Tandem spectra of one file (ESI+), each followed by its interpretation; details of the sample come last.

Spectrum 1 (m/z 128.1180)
128.118: 24 "precursor"
112.095: 5
111.091: 100 "C6H11N2+ loss of NH3"
86.060: 4
85.076: 12 "C4H9N2+ loss of C2H5N"
71.060: 4 "C3H7N2+ loss of C3H7N"
70.065: 27 "C4H8N+ loss of C2H6N2"
59.061: 8 "C2H7N2+ loss of C4H7N"
Composition C6H14N3+; not identified further. RT = 10.5 min.
Structure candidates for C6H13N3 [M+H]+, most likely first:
2-(2-methyl-4,5-dihydroimidazol-1-yl)ethanamine, CC1=NCCN1CCN: 10%
other: 90%

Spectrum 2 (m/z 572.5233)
555.516: 14
554.513: 62 "C34H68NO4+ loss of H2O"
536.503: 16 "C34H66NO3+ loss of 2 H2O"
300.289: 32 "C18H38NO2+"
282.278: 98 "C18H36NO+"
265.250: 15
264.268: 50 "C18H34N+"
252.268: 12 "C17H34N+"
86.060: 10 "C4H8NO+"
60.045: 100 "C2H6NO+"
Ion C34H70NO5+, likely [M+H]+ of C34H69NO5; structure open. Likely class: Sphingolipids. RT = 10.2 min

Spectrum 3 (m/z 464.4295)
447.405: 40 "C26H55O5+ loss of NH3"
195.122: 38 "C8H19O5+"
133.086: 39
109.101: 16 "C8H13+"
89.059: 100
85.101: 21 "C6H13+"
83.085: 13 "C6H11+"
71.085: 32 "C5H11+"
69.070: 18 "C5H9+"
57.070: 31 "C4H9+"
Ion C26H58NO5+, likely [M+NH4]+ of C26H54O5; structure open. RT = 9.5 min.
Structure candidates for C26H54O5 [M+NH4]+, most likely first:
2-[2-[2-(2-octadecoxyethoxy)ethoxy]ethoxy]ethanol, CCCCCCCCCCCCCCCCCCOCCOCCOCCOCCO: 46%
other: 54%

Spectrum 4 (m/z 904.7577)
745.595: 100 "C46H81O7+"
613.481: 94
575.503: 81 "C37H67O4+"
489.356: 90 "C30H49O5+"
277.216: 54 "C18H29O2+"
109.101: 62 "C8H13+"
95.085: 81 "C7H11+"
81.070: 79 "C6H9+"
71.085: 55 "C5H11+"
67.054: 64 "C5H7+"
Tentative composition C55H102NO8+. RT = 10.7 min

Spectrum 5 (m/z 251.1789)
251.179: 100 "precursor"
236.155: 3
223.148: 5 "C17H19+ loss of C2H4"
209.132: 16 "C16H17+ loss of C3H6"
196.121: 5
195.116: 41 "C15H15+ loss of C4H8"
183.116: 9 "C14H15+ loss of C5H8"
181.101: 3 "C14H13+ loss of C5H10"
157.101: 10 "C12H13+ loss of C7H10"
155.085: 7 "C12H11+ loss of C7H12"
Composition C19H23+; not identified further. RT = 9.6 min

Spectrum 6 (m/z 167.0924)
167.092: 18 "precursor"
150.102: 10
126.102: 4
125.082: 100 "C5H9N4+ loss of C2H2O"
124.087: 19 "C6H10N3+ loss of HNCO"
109.076: 6 "C6H9N2+ loss of CH2N2O"
83.060: 6 "C4H7N2+ loss of C3H4N2O"
70.001: 5
Ion C7H11N4O+, likely [M+H]+ of C7H10N4O; structure open. Likely class: Organonitrogen compounds. RT = 10.5 min.
Structure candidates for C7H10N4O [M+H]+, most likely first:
CC(=O)Nc1nc(C)nc(C)n1 (in silico): 6%
CC(=O)Nc1nnc(C)c(C)n1 (in silico): 5%
N-[6-(methylamino)pyrimidin-4-yl]acetamide, CNc1cc(NC(C)=O)ncn1: 4%
other: 85%

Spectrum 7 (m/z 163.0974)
163.097: 100 "precursor"
140.082: 25
136.087: 27 "C7H10N3+ loss of HCN"
123.079: 57 "C6H9N3+•"
123.055: 9
122.071: 94 "C6H8N3+ loss of C2H3N"
121.064: 11 "C6H7N3+•"
82.052: 53
81.045: 55 "C4H5N2+ loss of C4H6N2"
54.034: 44 "C3H4N+"
Composition C8H11N4+; not identified further. RT = 10.1 min

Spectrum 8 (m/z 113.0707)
113.071: 9 "precursor"
96.081: 8
95.060: 4 "C5H7N2+ loss of H2O"
83.060: 100 "C4H7N2+ loss of CH2O"
79.054: 5
70.065: 6 "C4H8N+ loss of HNCO"
69.033: 29 "C4H5O+ loss of CH4N2"
54.034: 10 "C3H4N+ loss of C2H5NO"
Ion C5H9N2O+, likely [M+H]+ of C5H8N2O; structure open. RT = 9.9 min.
Structure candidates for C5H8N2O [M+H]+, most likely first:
2H-pyrimidin-1-ylmethanol, OCN1C=CC=NC1: 28%
other: 72%

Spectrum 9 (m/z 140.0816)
140.082: 81 "precursor"
123.091: 6
122.071: 55 "C6H8N3+ loss of H2O"
116.972: 15
112.087: 7 "C5H10N3+ loss of CO"
99.055: 25 "C4H7N2O+ loss of C2H3N"
98.071: 100 "C4H8N3+ loss of C2H2O"
97.076: 6 "C5H9N2+ loss of HNCO"
58.029: 16 "C2H4NO+ loss of C4H6N2"
56.050: 5 "C3H6N+ loss of C3H4N2O"
Composition C6H10N3O+; not identified further. RT = 10.3 min

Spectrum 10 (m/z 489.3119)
489.311: 8 "precursor"
447.305: 15
434.252: 5
433.249: 31 "C25H38O4P+ loss of C4H8"
378.190: 13
377.186: 100 "C21H30O4P+"
322.128: 6
321.124: 70 "C17H22O4P+"
265.062: 40 "C13H14O4P+"
57.070: 11 "C4H9+"
Ion C29H46O4P+, likely [M+H]+ of C29H45O4P; structure open. Likely class: Organic phosphoric acids and derivatives. RT = 9.4 min.
Structure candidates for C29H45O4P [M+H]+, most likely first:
bis(2,4-ditert-butylphenyl) methyl phosphate, COP(=O)(Oc1ccc(C(C)(C)C)cc1C(C)(C)C)Oc1ccc(C(C)(C)C)cc1C(C)(C)C: 30%
Cc1cc(C(C)(C)C)c(OP(=O)(O)Oc2ccc(C(C)(C)C)cc2C(C)(C)C)c(C(C)(C)C)c1 (in silico): 8%
other: 62%

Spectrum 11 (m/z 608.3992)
608.408: 55
481.301: 61 "C24H41N4O6+"
453.306: 83 "C23H41N4O5+"
368.254: 15 "C19H34N3O4+"
271.165: 15 "C13H23N2O4+"
194.117: 100 "C11H16NO2+"
157.097: 40 "C7H13N2O2+"
114.055: 47 "C5H8NO2+"
100.112: 18 "C6H14N+"
58.065: 21 "C3H8N+"
[M+H]+ of C31H53N5O7. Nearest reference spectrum cyclo[N(Me)Ala-bAla-D-OLeu-Pro-Ile-N(Me)Ile], CCC(C)C1NC(=O)C2CCCN2C(=O)C(CC(C)C)OC(=O)CCNC(=O)C(C)N(C)C(=O)C(C(C)CC)N(C)C1=O; the fit is partial, so an isomer is as likely. Belongs to Organic acids and derivatives > Peptidomimetics. RT = 10.7 min

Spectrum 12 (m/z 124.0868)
124.087: 100 "precursor"
107.060: 2 "C6H7N2+ loss of NH3"
97.076: 2 "C5H9N2+ loss of HCN"
83.060: 12 "C4H7N2+ loss of C2H3N"
82.065: 1 "C5H8N+ loss of CH2N2"
82.052: 4
81.045: 8 "C4H5N2+ loss of C2H5N"
80.049: 1 "C5H6N+ loss of CH4N2"
56.050: 2 "C3H6N+ loss of C3H4N2"
54.034: 1 "C3H4N+ loss of C3H6N2"
Composition C6H10N3+; not identified further. Possibly an in-source product of scan 6. RT = 10.4 min

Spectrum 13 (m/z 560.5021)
542.492: 12 "C36H64NO2+ loss of H2O"
524.482: 15 "C36H62NO+ loss of 2 H2O"
512.481: 13 "C35H62NO+ loss of CH4O2"
496.487: 11 "C35H62N+ loss of CH2O2 + H2O"
280.263: 34 "C18H34NO+"
263.256: 8
262.252: 100 "C18H32N+"
95.085: 11 "C7H11+"
81.070: 11 "C6H9+"
67.054: 9 "C5H7+"
Ion C36H66NO3+, likely [M+H]+ of C36H65NO3; structure open. RT = 10.5 min

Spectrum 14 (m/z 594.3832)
594.384: 46 "precursor"
481.301: 49 "C24H41N4O6+"
467.283: 19 "C23H39N4O6+"
453.306: 58 "C23H41N4O5+"
439.290: 28 "C22H39N4O5+"
271.164: 14 "C13H23N2O4+"
194.117: 100 "C11H16NO2+"
157.097: 33 "C7H13N2O2+"
114.055: 54 "C5H8NO2+"
58.065: 24 "C3H8N+"
Ion C30H52N5O7+, likely [M+H]+ of C30H51N5O7; structure open. Likely class: Peptidomimetics. RT = 9.9 min.
Structure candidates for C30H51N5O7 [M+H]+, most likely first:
Destruxin B, CCC(C)C1N=C(O)C2CCCN2C(=O)C(CC(C)C)OC(=O)CCN=C(O)C(C)N(C)C(=O)C(C(C)C)N(C)C1=O: 10%
Bursaphelocide-B, CCC(C)C1N=C(O)C2CCCN2C(=O)C(C(C)CC)OC(=O)CCN=C(O)C(C)N(C)C(=O)C(C(C)C)N(C)C1=O: 5%
other: 85%

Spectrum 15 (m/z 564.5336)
326.305: 26 "C20H40NO2+"
309.300: 10
308.294: 100 "C20H38NO+"
300.289: 15 "C18H38NO2+"
283.286: 5
282.279: 55 "C18H36NO+"
62.060: 46 "C2H8NO+"
Ion C36H70NO3+, likely [M+H]+ of C36H69NO3; structure open. Likely class: Fatty Acyls. RT = 9.4 min.
Structure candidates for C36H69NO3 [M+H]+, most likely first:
N-hexadecanoyl-N-(2-hydroxyethyl)octadec-9-enamide, CCCCCCCCC=CCCCCCCCC(=O)N(CCO)C(=O)CCCCCCCCCCCCCCC: 19%
CCCCCCCCC=CCCCCCCCC(=O)NCCOC(=O)CCCCCCCCCCCCCCC (in silico): 10%
CCCCCCCCC=CCCCCCCCC(=O)OCCNC(=O)CCCCCCCCCCCCCCC (in silico): 7%
other: 64%

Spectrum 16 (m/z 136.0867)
136.087: 100 "precursor"
127.039: 7
109.076: 27 "C6H9N2+ loss of HCN"
96.068: 15
96.055: 4 "C4H6N3+ loss of C3H4"
95.060: 22 "C5H7N2+ loss of C2H3N"
93.045: 4 "C5H5N2+ loss of C2H5N"
91.054: 5
68.049: 8 "C4H6N+ loss of C3H4N2"
54.034: 4 "C3H4N+ loss of C4H6N2"
Composition C7H10N3+; not identified further. RT = 10.7 min

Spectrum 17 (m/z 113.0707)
113.071: 9 "precursor"
96.081: 10
95.060: 5 "C5H7N2+ loss of H2O"
83.060: 100 "C4H7N2+ loss of CH2O"
70.065: 9 "C4H8N+ loss of HNCO"
69.033: 18 "C4H5O+ loss of CH4N2"
54.034: 11 "C3H4N+ loss of C2H5NO"
Ion C5H9N2O+, likely [M+H]+ of C5H8N2O; structure open. RT = 10.5 min.
Structure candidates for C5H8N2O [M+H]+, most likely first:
2H-pyrimidin-1-ylmethanol, OCN1C=CC=NC1: 28%
other: 72%

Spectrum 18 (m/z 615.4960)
615.496: 100 "precursor"
121.101: 12 "C9H13+"
119.085: 10 "C9H11+"
109.101: 12 "C8H13+"
107.085: 11 "C8H11+"
95.085: 22 "C7H11+"
93.070: 12 "C7H9+"
81.070: 21 "C6H9+"
69.070: 12 "C5H9+"
67.054: 15 "C5H7+"
Composition C39H67O5+; not identified further. Likely class: Glycerolipids. RT = 9.9 min

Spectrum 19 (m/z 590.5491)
326.304: 30 "C20H40NO2+"
309.300: 9
308.294: 100 "C20H38NO+"
62.060: 29
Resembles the [M+H-H2O]+ spectrum of Cer 36:2;O2 (m/z 546.5245); the precursor differs by +C2H4O. Ion formula C38H72NO3+. The formula is firmer than the structure. RT = 9.5 min

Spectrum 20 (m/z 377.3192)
377.319: 85 "precursor"
252.186: 15 "C19H24+•"
251.179: 28 "C19H23+"
183.116: 13 "C14H15+"
157.101: 31 "C12H13+"
125.132: 13 "C9H17+"
83.085: 32 "C6H11+"
81.070: 19 "C6H9+"
69.070: 100 "C5H9+"
57.070: 33 "C4H9+"
Composition C28H41+; not identified further. Likely class: Steroids and steroid derivatives. RT = 9.8 min

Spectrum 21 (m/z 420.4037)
403.377: 17 "C24H51O4+ loss of NH3"
378.135: 10
350.140: 52
336.087: 10
151.096: 69 "C6H15O4+"
133.086: 25
89.060: 100
85.101: 16 "C6H13+"
71.085: 25 "C5H11+"
57.070: 26 "C4H9+"
Ion C24H54NO4+, likely [M+NH4]+ of C24H50O4; structure open. Likely class: Organooxygen compounds. RT = 9.5 min.
Structure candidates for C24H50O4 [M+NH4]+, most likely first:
2-[2-(2-octadecoxyethoxy)ethoxy]ethanol, CCCCCCCCCCCCCCCCCCOCCOCCOCCO: 46%
CC(C)CCCCCCCCCCCCCCCOCCOCCOCCO (in silico): 6%
other: 48%

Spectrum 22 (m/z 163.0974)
163.097: 92 "precursor"
140.081: 21
136.087: 29 "C7H10N3+ loss of HCN"
123.079: 48 "C6H9N3+•"
122.071: 100 "C6H8N3+ loss of C2H3N"
121.064: 9
95.060: 9 "C5H7N2+ loss of C3H4N2"
82.052: 53
81.045: 52 "C4H5N2+ loss of C4H6N2"
54.034: 41 "C3H4N+"
Composition C8H11N4+; not identified further. RT = 10.6 min

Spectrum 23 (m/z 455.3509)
455.353: 33 "precursor"
423.325: 29 "C29H43O2+ loss of CH4O"
267.173: 34 "C19H23O+"
244.263: 23
220.169: 32
187.111: 27 "C13H15O+"
173.096: 50 "C12H13O+"
83.085: 29 "C6H11+"
69.070: 100 "C5H9+"
57.070: 24 "C4H9+"
Composition C30H47O3+; not identified further. Likely class: Steroids and steroid derivatives. RT = 10.0 min

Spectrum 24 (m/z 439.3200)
439.316: 40 "precursor"
411.325: 58 "C28H43O2+ loss of CO"
315.195: 67 "C20H27O3+"
283.169: 26 "C19H23O2+"
255.174: 23 "C18H23O+"
189.091: 23 "C12H13O2+"
161.096: 23 "C11H13O+"
107.085: 24 "C8H11+"
83.085: 27 "C6H11+"
69.070: 100 "C5H9+"
Tentative composition C29H43O3+. RT = 9.5 min

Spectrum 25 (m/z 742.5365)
601.518: 100 "C39H69O4+"
308.294: 38 "C20H38NO+"
307.282: 34
306.278: 96 "C20H36NO+"
109.101: 31 "C8H13+"
95.085: 51 "C7H11+"
83.085: 30 "C6H11+"
81.070: 50 "C6H9+"
69.070: 32 "C5H9+"
67.054: 41 "C5H7+"
[M+H]+ of PE 36:3, C41H76NO8P (rule-based lipid annotation). RT = 9.7 min

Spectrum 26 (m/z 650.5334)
615.495: 41 "C39H67O5+ loss of H2O + NH3"
353.268: 42 "C21H37O4+"
337.273: 100 "C21H37O3+"
279.232: 27 "C18H31O2+"
109.101: 33 "C8H13+"
95.085: 56 "C7H11+"
83.085: 24 "C6H11+"
81.070: 61 "C6H9+"
69.070: 30 "C5H9+"
67.054: 38 "C5H7+"
Ion C39H72NO6+, likely [M+NH4]+ of C39H68O6; structure open. Likely class: Glycerolipids. RT = 10.3 min

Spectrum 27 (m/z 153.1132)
153.113: 83 "precursor"
136.087: 37 "C7H10N3+ loss of NH3"
112.087: 100 "C5H10N3+ loss of C2H3N"
112.018: 85
111.091: 42 "C6H11N2+ loss of CH2N2"
111.020: 49
110.071: 33 "C5H8N3+ loss of C2H5N"
110.060: 32
95.060: 25 "C5H7N2+ loss of C2H6N2"
89.002: 30
Composition C7H13N4+; not identified further. RT = 10.4 min

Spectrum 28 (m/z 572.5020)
554.491: 47 "C37H64NO2+ loss of H2O"
280.263: 67 "C18H34NO+"
275.235: 53 "C19H31O+"
274.252: 52 "C19H32N+"
270.279: 41 "C17H36NO+"
257.226: 47 "C19H29+"
145.101: 52 "C11H13+"
131.085: 39 "C10H11+"
95.085: 69 "C7H11+"
81.070: 100 "C6H9+"
Tentative composition C37H66NO3+. RT = 9.7 min

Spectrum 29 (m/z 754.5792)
556.507: 27 "C37H66NO2+"
538.497: 29
510.502: 13 "C36H64N+"
280.263: 46 "C18H34NO+"
276.268: 100 "C19H34N+"
259.241: 17 "C19H31+"
97.101: 13 "C7H13+"
95.085: 15 "C7H11+"
81.070: 15 "C6H9+"
69.070: 13 "C5H9+"
Ion C43H80NO9+, likely [M+H]+ of C43H79NO9; structure open. RT = 10.0 min

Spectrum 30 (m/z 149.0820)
149.082: 34 "precursor"
122.071: 7 "C6H8N3+ loss of HCN"
109.076: 4 "C6H9N2+ loss of CN2"
108.068: 8
107.060: 11 "C6H7N2+ loss of CH2N2"
67.029: 100 "C3H3N2+ loss of C4H6N2"
Composition C7H9N4+; not identified further. RT = 10.6 min

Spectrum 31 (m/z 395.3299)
395.330: 39 "precursor"
377.319: 64 "C28H41+ loss of H2O"
252.186: 23 "C19H24+•"
251.179: 27 "C19H23+"
213.163: 18 "C16H21+"
182.117: 28
83.085: 30 "C6H11+"
81.070: 18 "C6H9+"
69.070: 100 "C5H9+"
57.070: 20 "C4H9+"
Composition C28H43O+; not identified further. Likely class: Steroids and steroid derivatives. RT = 9.4 min

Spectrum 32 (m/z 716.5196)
576.505: 25
575.502: 100 "C37H67O4+"
306.278: 49 "C20H36NO+"
109.101: 20 "C8H13+"
95.085: 38 "C7H11+"
83.085: 16 "C6H11+"
81.070: 37 "C6H9+"
71.085: 21 "C5H11+"
67.054: 24 "C5H7+"
57.070: 23 "C4H9+"
PE 34:2, C39H74NO8P, [M+H]+; phosphatidylethanolamine by its class-specific fragments. Sum composition; the individual chains are not resolved. RT = 9.5 min

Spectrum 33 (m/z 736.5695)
556.507: 20 "C37H66NO2+"
538.497: 28 "C37H64NO+"
280.263: 38 "C18H34NO+"
277.272: 12
276.268: 100 "C19H34N+"
259.241: 15 "C19H31+"
95.085: 16 "C7H11+"
83.085: 12 "C6H11+"
81.070: 15 "C6H9+"
69.070: 15 "C5H9+"
Ion C43H78NO8+, likely [M+H]+ of C43H77NO8; structure open. RT = 10.0 min

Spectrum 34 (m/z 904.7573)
745.597: 58 "C46H81O7+"
613.479: 67
575.502: 49 "C37H67O4+"
489.356: 66 "C30H49O5+"
277.216: 65 "C18H29O2+"
109.101: 64 "C8H13+"
95.085: 100 "C7H11+"
81.070: 84 "C6H9+"
71.085: 53 "C5H11+"
67.054: 74 "C5H7+"
Tentative composition C55H102NO8+. RT = 10.3 min

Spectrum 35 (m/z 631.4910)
613.480: 72 "C39H65O5+ loss of H2O"
337.273: 79 "C21H37O3+"
277.216: 85 "C18H29O2+"
179.143: 100 "C12H19O+"
99.080: 42 "C6H11O+"
95.085: 59 "C7H11+"
93.070: 44 "C7H9+"
81.070: 69 "C6H9+"
71.085: 48 "C5H11+"
67.054: 42 "C5H7+"
Composition C39H67O6+; not identified further. Likely class: Glycerolipids. RT = 10.0 min

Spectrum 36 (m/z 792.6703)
603.534: 31 "C39H71O4+"
494.391: 17
493.388: 100 "C30H53O5+"
109.101: 58 "C8H13+"
97.101: 14 "C7H13+"
95.085: 28 "C7H11+"
83.085: 23 "C6H11+"
81.070: 23 "C6H9+"
69.070: 16 "C5H9+"
67.054: 36 "C5H7+"
Tentative composition C48H90NO7+. RT = 10.7 min

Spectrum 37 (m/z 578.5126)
542.492: 10 "C36H64NO2+ loss of 2 H2O"
524.482: 12 "C36H62NO+ loss of 3 H2O"
512.481: 11 "C35H62NO+ loss of CH6O3"
496.486: 10 "C35H62N+ loss of CH6O4"
280.263: 30 "C18H34NO+"
262.252: 100 "C18H32N+"
95.085: 14 "C7H11+"
94.065: 10 "C6H8N+"
81.070: 14 "C6H9+"
67.054: 10 "C5H7+"
Composition C36H68NO4+; not identified further. RT = 10.5 min

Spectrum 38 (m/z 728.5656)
507.403: 37 "C31H55O5+"
493.388: 79 "C30H53O5+"
397.257: 71 "C22H37O6+"
173.117: 18 "C9H17O3+"
120.089: 30
119.085: 100 "C9H11+"
109.101: 80 "C8H13+"
95.085: 16 "C7H11+"
71.049: 34 "C4H7O+"
67.054: 41 "C5H7+"
Ion C41H78NO9+, likely [M+NH4]+ of C41H74O9; structure open. RT = 10.3 min

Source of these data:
Species: Alternaria
MS platform: Q Exactive
Study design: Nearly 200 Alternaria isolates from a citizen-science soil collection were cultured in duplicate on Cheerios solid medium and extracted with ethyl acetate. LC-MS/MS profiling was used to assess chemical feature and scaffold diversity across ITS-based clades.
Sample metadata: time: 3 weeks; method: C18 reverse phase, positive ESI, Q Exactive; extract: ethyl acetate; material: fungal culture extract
Data set: Chemical and Genetic Fungal Diversity
Tags: LCMS, ALTERNARIA
Accession: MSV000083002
